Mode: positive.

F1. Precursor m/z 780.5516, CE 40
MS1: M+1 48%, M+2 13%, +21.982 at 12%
60.081 ... 4
71.073 ... 2
86.096 ... 23 = C5H12N+
98.984 ... 2
104.107 ... 2
125.000 ... 18
184.073 ... 100
303.753 ... 1
780.552 ... 3 = C44H79NO8P+ precursor
Call: Lipid: PC 36:5 (C44H78NO8P, [M+H]+). It comes off at 674 s.

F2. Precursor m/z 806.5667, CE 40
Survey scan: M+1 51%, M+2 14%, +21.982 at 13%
60.081 ... 4
71.073 ... 4
86.096 ... 29 = C5H12N+
98.984 ... 3
104.107 ... 2
125.000 ... 22
184.073 ... 100
303.754 ... 2
806.569 ... 3 = C46H81NO8P+ precursor
Call: Level 3: PC 38:6 | C46H80NO8P | [M+H]+. It comes off at 678 s.

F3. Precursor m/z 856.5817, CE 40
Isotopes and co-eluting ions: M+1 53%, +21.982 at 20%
60.081 ... 3
71.073 ... 3
86.096 ... 24 = C5H12N+
98.984 ... 3
104.107 ... 2
125.000 ... 19
184.073 ... 100
303.754 ... 3
856.577 ... 3 = C50H83NO8P+ precursor
Call: Fragments are those of a phosphatidylcholine. Mass fits PC 42:9, C50H82NO8P, as [M+H]+. Only the total of carbons and double bonds is known. It comes off at 673 s.

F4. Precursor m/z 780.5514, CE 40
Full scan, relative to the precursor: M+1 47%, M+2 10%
60.081 ... 4
71.073 ... 2
86.096 ... 23 = C5H12N+
98.984 ... 3
104.107 ... 2
125.000 ... 17
184.073 ... 100
303.745 ... 1
780.550 ... 2 = C44H79NO8P+ precursor
Call: phosphatidylcholine; PC 36:5; C44H78NO8P; [M+H]+. It comes off at 669 s.

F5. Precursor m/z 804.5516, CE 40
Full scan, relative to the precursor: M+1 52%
60.081 ... 4
71.073 ... 3
86.096 ... 24 = C5H12N+
98.984 ... 3
104.107 ... 2
125.000 ... 22
184.073 ... 100
303.759 ... 1
804.552 ... 3 = C46H79NO8P+ precursor
Call: Level 3: PC 38:7 | C46H78NO8P | [M+H]+. It comes off at 670 s.

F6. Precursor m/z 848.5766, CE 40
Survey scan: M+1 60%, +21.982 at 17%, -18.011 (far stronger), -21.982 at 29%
60.081 ... 4 = C3H10N+
71.073 ... 3
86.096 ... 22 = C5H12N+
98.984 ... 2
104.107 ... 2
125.000 ... 19
184.073 ... 100
303.760 ... 2
789.505 ... 2
848.577 ... 14 = C48H83NO9P+ precursor
Call: Ion C48H83NO9P+, likely [M+H]+ of C48H82NO9P; structure open. Class: Glycerophospholipids. It comes off at 674 s.

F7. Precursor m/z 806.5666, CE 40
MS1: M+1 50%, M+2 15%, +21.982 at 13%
60.081 ... 2
71.073 ... 2
86.096 ... 14 = C5H12N+
98.984 ... 2
104.107 ... 1
125.000 ... 12
184.073 ... 100
303.753 ... 1
806.569 ... 4 = C46H81NO8P+ precursor
Call: PC 38:6, C46H80NO8P, [M+H]+; phosphatidylcholine by its class-specific fragments. It comes off at 674 s.

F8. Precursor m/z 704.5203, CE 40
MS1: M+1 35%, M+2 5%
51.995 ... 4
86.096 ... 17 = C5H12N+
125.000 ... 13
184.073 ... 100
208.197 ... 4
303.751 ... 16
392.695 ... 4
539.692 ... 5
Call: [M+H]+ of PC 30:1, C38H74NO8P (rule-based lipid annotation). It comes off at 667 s.

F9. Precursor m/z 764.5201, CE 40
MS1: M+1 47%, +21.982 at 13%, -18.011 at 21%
60.081 ... 4 = C3H10N+
67.054 ... 5 = C5H7+
81.070 ... 4 = C6H9+
86.096 ... 21 = C5H12N+
91.054 ... 4 = C7H7+
95.085 ... 3
125.000 ... 15
184.073 ... 100
337.273 ... 5 = C21H37O3+
623.502 ... 24
Call: Composition C43H75NO8P+; not identified further. It comes off at 675 s.

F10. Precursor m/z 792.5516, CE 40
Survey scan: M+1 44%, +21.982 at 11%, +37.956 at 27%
60.081 ... 3
71.073 ... 3
86.096 ... 21 = C5H12N+
98.984 ... 3
104.107 ... 2
125.000 ... 15
184.073 ... 100
792.551 ... 3 = C45H79NO8P+ precursor
Call: Composition C45H79NO8P+; not identified further. Class: Glycerophospholipids. It comes off at 670 s.

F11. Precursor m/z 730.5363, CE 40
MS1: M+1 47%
60.081 ... 3
71.073 ... 2
86.096 ... 16 = C5H12N+
98.984 ... 1
104.107 ... 1
125.000 ... 14
184.073 ... 100
303.758 ... 2
730.538 ... 3 = C40H77NO8P+ precursor
Call: Lipid: PC 32:2 (C40H76NO8P, [M+H]+). Only the total of carbons and double bonds is known. It comes off at 671 s.

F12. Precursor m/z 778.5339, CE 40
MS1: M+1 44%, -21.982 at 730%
86.096 ... 64 = C5H12N+
93.070 ... 13 = C7H9+
95.085 ... 15 = C7H11+
125.000 ... 14
146.982 ... 71 = C2H5NaO4P+
184.073 ... 77
303.757 ... 21
595.469 ... 100
719.460 ... 59 = C39H69NaO8P+
778.534 ... 70 = C42H78NNaO8P+ precursor
Call: Ion C42H78NNaO8P+, likely [M+Na]+ of C42H78NO8P; structure open. It comes off at 677 s.

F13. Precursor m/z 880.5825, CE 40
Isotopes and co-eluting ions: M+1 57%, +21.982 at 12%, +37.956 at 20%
71.073 ... 2
86.096 ... 22 = C5H12N+
98.984 ... 3
104.107 ... 2
125.000 ... 16
184.073 ... 100
303.760 ... 2
697.505 ... 2
880.582 ... 4 = C52H83NO8P+ precursor
Call: phosphatidylcholine; PC 44:11; C52H82NO8P; [M+H]+. It comes off at 675 s.

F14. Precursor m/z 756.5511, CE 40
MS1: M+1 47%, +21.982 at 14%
60.081 ... 2
71.073 ... 2
86.096 ... 13 = C5H12N+
98.984 ... 1
104.107 ... 1
125.000 ... 10
184.073 ... 100
303.745 ... 1
756.551 ... 4 = C42H79NO8P+ precursor
Call: PC 34:3, C42H78NO8P, [M+H]+; phosphatidylcholine by its class-specific fragments. Sum composition; the individual chains are not resolved. It comes off at 676 s.

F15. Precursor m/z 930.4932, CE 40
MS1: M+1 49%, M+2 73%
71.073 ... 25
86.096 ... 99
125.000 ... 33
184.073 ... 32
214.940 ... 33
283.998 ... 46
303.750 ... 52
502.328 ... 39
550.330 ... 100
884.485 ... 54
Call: Unassigned. It comes off at 668 s.

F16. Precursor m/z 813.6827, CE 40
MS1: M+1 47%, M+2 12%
71.073 ... 4
86.096 ... 31 = C5H12N+
91.054 ... 4 = C7H7+
125.000 ... 21
146.982 ... 9
184.073 ... 100
185.077 ... 12
631.468 ... 21
673.516 ... 6
755.460 ... 18
Call: Lipid SM 42:2;O2 (C47H93N2O6P, [M+H]+); chains and positions are not fixed. It comes off at 672 s.

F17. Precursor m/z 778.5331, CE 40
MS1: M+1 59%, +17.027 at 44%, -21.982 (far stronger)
67.054 ... 30 = C5H7+
69.070 ... 19 = C5H9+
81.070 ... 31 = C6H9+
86.096 ... 82 = C5H12N+
95.086 ... 20 = C7H11+
146.982 ... 100 = C2H5NaO4P+
184.073 ... 35
595.469 ... 92
719.460 ... 79 = C39H69NaO8P+
778.532 ... 70 = C42H78NNaO8P+ precursor
Call: Composition C42H78NNaO8P+; not identified further. Class: Glycerophospholipids. It comes off at 672 s.

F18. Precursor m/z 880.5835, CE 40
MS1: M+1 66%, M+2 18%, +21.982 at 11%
86.096 ... 21 = C5H12N+
125.000 ... 16
127.028 ... 2
184.073 ... 100
283.728 ... 2
303.760 ... 4
463.425 ... 2
564.712 ... 2
650.917 ... 2
880.581 ... 4 = C52H83NO8P+ precursor
Call: Fragments are those of a phosphatidylcholine. Mass fits PC 44:11, C52H82NO8P, as [M+H]+. It comes off at 670 s.

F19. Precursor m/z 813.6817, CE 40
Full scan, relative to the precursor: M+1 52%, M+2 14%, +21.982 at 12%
60.081 ... 3
71.073 ... 2
86.096 ... 17 = C5H12N+
98.984 ... 2
104.107 ... 2
125.000 ... 13
184.073 ... 100
631.467 ... 1
673.518 ... 2
Call: sphingomyelin; SM 42:2;O2; C47H93N2O6P; [M+H]+. It comes off at 673 s.

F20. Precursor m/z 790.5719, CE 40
60.081 ... 4
71.073 ... 3
86.096 ... 28 = C5H12N+
125.000 ... 19
146.982 ... 3
184.073 ... 100
607.469 ... 5
649.518 ... 12
731.462 ... 4
790.568 ... 3 = C46H81NO7P+ precursor
Call: Lipid PC O-38:7 (C46H80NO7P, [M+H]+); chains and positions are not fixed. It comes off at 679 s.

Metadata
Organism: Homo sapiens
MS platform: Thermo Q Exactive HF-X Orbitrap
This injection: method: reversed phase C18, positive mode; treatment: beta-glucan; material: monocytes (cultured cells); chromatography: Reversed phase; ACQUITY UPLC BEH C18 (100 x 2.1mm,1.7um)
Project: Lactate activates trained immunity by fueling the tricarboxylic acid cycle and regulating histone lactylation
